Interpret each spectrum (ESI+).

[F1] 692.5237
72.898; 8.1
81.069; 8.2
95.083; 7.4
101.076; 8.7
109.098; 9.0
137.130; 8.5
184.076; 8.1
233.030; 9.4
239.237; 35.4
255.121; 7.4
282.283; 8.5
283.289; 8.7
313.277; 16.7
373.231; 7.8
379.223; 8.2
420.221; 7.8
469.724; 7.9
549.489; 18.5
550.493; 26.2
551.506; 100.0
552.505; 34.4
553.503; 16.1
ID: The ion is C37H75NO8P+. Class: Glycerophospholipids. Estimated probability 1.00. RT = 685 s.
Annotated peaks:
m/z 81.069 C6H9+
m/z 239.237 C16H31O+
m/z 255.121 C13H19O5+
m/z 373.231 C16H38O7P+
m/z 549.489 C35H65O4+
m/z 550.493 C31H69NO4P+
m/z 551.506 C35H67O4+

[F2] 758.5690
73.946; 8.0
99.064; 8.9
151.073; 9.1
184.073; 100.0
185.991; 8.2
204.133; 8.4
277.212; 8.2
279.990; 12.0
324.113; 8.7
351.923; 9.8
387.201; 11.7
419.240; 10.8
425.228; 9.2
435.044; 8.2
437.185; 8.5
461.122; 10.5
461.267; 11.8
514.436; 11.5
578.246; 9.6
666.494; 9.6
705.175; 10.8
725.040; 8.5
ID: Level 3: PC 34:2 | C42H80NO8P | [M+H]+. Only the total of carbons and double bonds is known. RT = 378 s.
Annotated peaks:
m/z 425.228 C19H38O8P+
m/z 461.267 C23H42O7P+
m/z 514.436 C30H61NO3P+

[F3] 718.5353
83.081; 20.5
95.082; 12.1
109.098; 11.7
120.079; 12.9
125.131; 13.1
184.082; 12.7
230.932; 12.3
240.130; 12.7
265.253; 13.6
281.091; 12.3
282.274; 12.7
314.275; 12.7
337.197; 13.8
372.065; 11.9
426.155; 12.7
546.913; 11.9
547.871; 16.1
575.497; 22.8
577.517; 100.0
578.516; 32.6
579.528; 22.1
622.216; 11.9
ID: PE 34:1, C39H76NO8P, [M+H]+; phosphatidylethanolamine by its class-specific fragments. Only the total of carbons and double bonds is known. RT = 338 s.
Annotated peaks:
m/z 120.079 C8H10N+
m/z 265.253 C18H33O+
m/z 281.091 C14H18O4P+
m/z 337.197 C19H29O5+
m/z 577.517 C37H69O4+

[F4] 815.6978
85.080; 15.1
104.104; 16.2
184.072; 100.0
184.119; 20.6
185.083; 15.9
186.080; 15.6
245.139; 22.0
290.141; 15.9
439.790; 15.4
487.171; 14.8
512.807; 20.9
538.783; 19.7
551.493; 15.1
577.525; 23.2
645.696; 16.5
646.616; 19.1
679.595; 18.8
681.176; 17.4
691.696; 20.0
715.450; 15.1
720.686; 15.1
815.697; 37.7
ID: Level 3: SM 42:1;O2 | C47H95N2O6P | [M+H]+. Only the total of carbons and double bonds is known. RT = 807 s.
Annotated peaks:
m/z 577.525 C36H69N2O3+
m/z 645.696 C44H89N2+
m/z 815.697 C47H96N2O6P+ precursor

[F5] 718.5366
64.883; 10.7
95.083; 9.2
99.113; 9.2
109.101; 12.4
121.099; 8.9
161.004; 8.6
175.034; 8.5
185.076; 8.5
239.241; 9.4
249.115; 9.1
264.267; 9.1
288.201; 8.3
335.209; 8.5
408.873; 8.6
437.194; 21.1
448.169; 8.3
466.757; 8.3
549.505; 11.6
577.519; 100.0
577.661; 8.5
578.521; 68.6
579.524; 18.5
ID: Lipid: PE 34:1 (C39H76NO8P, [M+H]+). Sum composition; the individual chains are not resolved. RT = 360 s.
Annotated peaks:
m/z 109.101 C8H13+
m/z 264.267 C18H34N+
m/z 577.519 C37H69O4+
m/z 578.521 C33H73NO4P+

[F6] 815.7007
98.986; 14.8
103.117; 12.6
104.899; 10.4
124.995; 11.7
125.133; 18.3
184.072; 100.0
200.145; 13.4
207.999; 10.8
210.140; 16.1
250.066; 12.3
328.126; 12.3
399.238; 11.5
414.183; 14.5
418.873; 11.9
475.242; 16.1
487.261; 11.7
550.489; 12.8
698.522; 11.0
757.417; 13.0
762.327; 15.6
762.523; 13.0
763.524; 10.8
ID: [M+H]+ of SM 42:1;O2, C47H95N2O6P (rule-based lipid annotation). RT = 430 s.
Annotated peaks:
m/z 125.133 C9H17+
m/z 207.999 C5H7NO6P+

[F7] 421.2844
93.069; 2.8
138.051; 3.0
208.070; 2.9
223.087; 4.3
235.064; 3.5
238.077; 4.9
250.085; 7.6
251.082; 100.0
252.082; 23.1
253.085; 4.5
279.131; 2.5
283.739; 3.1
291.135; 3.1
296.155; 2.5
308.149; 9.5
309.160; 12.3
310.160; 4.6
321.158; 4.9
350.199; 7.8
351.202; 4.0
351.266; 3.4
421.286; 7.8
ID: C27H37N2O2+; most likely C27H36N2O2 as [M+H]+. No structure assigned. Class: Anthracenes. Estimated probability 0.94. RT = 620 s.
Annotated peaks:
m/z 223.087 C14H11N2O+
m/z 250.085 C16H12NO2+
m/z 251.082 C15H11N2O2+
m/z 309.160 C19H21N2O2+
m/z 321.158 C20H21N2O2+
m/z 421.286 C27H37N2O2+ precursor
Ranked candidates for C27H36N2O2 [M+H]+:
1-(2-ethylhexylamino)-4-(pentylamino)anthracene-9,10-dione, CCCCCNc1ccc(NCC(CC)CCCC)c2c1C(=O)c1ccccc1C2=O 10%
CCCCCCCCNc1ccc(NCCCCC)c2c1C(=O)c1ccccc1C2=O (in silico) 9%
CCCCC(CC)CNc1ccc(NCCC(C)C)c2c1C(=O)c1ccccc1C2=O 9%
other 72%

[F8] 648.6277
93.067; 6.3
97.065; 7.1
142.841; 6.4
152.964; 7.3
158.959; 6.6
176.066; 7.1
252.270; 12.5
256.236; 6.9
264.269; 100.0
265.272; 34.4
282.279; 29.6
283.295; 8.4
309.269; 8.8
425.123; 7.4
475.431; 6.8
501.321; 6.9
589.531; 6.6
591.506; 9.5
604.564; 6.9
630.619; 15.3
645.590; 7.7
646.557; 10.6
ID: [M+H]+ of Cer 18:1;O2/24:1, C42H81NO3 (rule-based lipid annotation). RT = 775 s.
Annotated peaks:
m/z 97.065 C6H9O+
m/z 264.269 C18H34N+
m/z 282.279 C18H36NO+
m/z 604.564 C39H74NO3+
m/z 630.619 C42H80NO2+

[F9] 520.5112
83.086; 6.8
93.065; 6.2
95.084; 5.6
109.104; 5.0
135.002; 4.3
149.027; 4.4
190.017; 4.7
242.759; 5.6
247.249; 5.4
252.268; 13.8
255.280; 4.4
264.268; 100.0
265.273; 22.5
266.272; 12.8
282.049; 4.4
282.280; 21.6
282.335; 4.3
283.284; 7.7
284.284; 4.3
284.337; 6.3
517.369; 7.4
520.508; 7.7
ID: Lipid: Cer 18:1;O2/16:0 (C34H67NO3, [M+H-H2O]+). Double-bond positions are not determined. RT = 755 s.
Annotated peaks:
m/z 83.086 C6H11+
m/z 252.268 C17H34N+
m/z 264.268 C18H34N+
m/z 282.280 C18H36NO+
m/z 520.508 C34H66NO2+ precursor

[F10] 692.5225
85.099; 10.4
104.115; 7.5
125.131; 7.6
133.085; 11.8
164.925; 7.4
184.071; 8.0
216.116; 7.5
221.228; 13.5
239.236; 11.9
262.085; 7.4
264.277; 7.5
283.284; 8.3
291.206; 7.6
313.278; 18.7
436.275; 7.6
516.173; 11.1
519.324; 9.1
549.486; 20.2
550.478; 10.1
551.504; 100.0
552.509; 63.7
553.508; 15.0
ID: The ion is C37H75NO8P+. Class: Glycerophospholipids. Estimated probability 1.00. RT = 405 s.
Annotated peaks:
m/z 125.131 C9H17+
m/z 239.236 C16H31O+
m/z 291.206 C15H32O3P+
m/z 549.486 C35H65O4+
m/z 550.478 C34H64NO4+
m/z 551.504 C35H67O4+

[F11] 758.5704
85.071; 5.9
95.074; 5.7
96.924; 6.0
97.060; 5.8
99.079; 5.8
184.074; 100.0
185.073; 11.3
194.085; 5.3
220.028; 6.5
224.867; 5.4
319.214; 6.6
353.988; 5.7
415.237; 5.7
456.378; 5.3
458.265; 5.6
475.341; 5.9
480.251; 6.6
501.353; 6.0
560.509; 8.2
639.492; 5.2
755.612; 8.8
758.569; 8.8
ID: phosphatidylcholine; PC 34:2; C42H80NO8P; [M+H]+. Only the total of carbons and double bonds is known. RT = 757 s.
Annotated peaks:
m/z 99.079 C6H11O+
m/z 458.265 C23H41NO6P+
m/z 501.353 C24H54O8P+
m/z 758.569 C42H81NO8P+ precursor

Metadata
Source given for the study: Homo sapiens
Instrument: maXis
Preparation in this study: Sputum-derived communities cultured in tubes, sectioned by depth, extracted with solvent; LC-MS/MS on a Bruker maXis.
Material: sputum culture section
Treatment: untreated
Dataset: 3D WinCF Tubes
